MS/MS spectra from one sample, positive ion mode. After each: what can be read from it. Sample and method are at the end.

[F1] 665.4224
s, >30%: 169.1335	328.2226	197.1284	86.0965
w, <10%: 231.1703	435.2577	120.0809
Likely formula C33H56N6O8 ([M+H]+, ion C33H57N6O8+). Likely class: Polypeptides. Retention 3.3 min.

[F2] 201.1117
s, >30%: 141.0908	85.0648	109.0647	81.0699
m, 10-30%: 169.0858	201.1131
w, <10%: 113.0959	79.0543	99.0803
Composition C10H17O4+; not identified further. Retention 3.4 min.

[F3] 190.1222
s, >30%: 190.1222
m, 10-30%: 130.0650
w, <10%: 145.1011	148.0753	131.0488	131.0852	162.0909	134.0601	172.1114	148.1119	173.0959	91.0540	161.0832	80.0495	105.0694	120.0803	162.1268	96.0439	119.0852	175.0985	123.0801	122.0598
Likely formula C12H15NO ([M+H]+, ion C12H16NO+). Retention 3.4 min.

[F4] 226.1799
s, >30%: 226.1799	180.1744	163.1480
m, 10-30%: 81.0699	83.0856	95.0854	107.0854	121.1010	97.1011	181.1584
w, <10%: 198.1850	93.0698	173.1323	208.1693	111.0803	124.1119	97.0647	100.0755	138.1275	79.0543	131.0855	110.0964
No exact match. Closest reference: Brassylic acid, O=C(O)CCCCCCCCCCCC(=O)O ([M+H-H2O]+ 227.1642), shifted by -0.9840 (+HN -O). That gives C13H24NO2+. Most simply O replaced by NH (such as acid to amide), position undetermined. The formula is firmer than the structure. Retention 3.4 min.

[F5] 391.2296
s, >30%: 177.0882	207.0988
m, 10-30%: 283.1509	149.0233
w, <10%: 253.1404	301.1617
Neutral formula C15H30N6O6 ([M+H]+); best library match Hexa(methoxymethyl)melamine, SMILES COCN(COC)c1nc(N(COC)COC)nc(N(COC)COC)n1. Isomers are not excluded. Retention 3.3 min.

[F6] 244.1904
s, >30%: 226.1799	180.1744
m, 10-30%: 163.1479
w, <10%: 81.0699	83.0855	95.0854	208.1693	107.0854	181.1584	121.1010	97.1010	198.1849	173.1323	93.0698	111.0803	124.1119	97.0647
Likely formula C13H25NO3 ([M+H]+, ion C13H26NO3+). Retention 3.4 min.
Ranked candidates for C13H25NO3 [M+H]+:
  13-amino-13-oxotridecanoic acid, NC(=O)CCCCCCCCCCCC(=O)O (in silico): 21%
  something else: 79%

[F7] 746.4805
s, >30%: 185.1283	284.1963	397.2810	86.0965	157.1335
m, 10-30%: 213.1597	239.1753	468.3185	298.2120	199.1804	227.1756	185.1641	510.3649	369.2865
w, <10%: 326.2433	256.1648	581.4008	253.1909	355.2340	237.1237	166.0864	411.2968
Likely formula C38H63N7O8 ([M+H]+, ion C38H64N7O8+). Retention 3.3 min.

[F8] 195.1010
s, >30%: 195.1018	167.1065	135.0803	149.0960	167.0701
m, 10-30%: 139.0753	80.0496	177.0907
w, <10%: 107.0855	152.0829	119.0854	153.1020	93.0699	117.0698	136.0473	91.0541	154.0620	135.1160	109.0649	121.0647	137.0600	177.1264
Likely formula C11H14O3 ([M+H]+, ion C11H15O3+). Retention 3.5 min.

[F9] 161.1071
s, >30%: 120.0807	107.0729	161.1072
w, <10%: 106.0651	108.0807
Composition C10H13N2+; not identified further. Retention 3.5 min.

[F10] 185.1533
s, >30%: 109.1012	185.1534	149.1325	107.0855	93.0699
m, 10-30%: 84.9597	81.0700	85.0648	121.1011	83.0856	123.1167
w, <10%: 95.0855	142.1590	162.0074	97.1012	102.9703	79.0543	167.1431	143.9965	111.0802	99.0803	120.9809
Likely formula C11H20O2 ([M+H]+, ion C11H21O2+). Retention 3.5 min.

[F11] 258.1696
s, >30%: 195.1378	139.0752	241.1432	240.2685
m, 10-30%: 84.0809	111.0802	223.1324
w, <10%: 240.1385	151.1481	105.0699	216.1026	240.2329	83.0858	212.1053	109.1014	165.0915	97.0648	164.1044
Composition C13H24NO4+; not identified further. Retention 3.4 min.

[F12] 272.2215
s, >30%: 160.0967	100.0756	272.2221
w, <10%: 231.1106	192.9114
Likely formula C15H29NO3 ([M+H]+, ion C15H30NO3+). Retention 3.4 min.

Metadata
Organism: Homo sapiens
Acquired on: Q Exactive
This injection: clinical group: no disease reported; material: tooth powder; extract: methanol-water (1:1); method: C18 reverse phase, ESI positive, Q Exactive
Title: phase2 1000 teeth
Keywords: Teeth, Stains
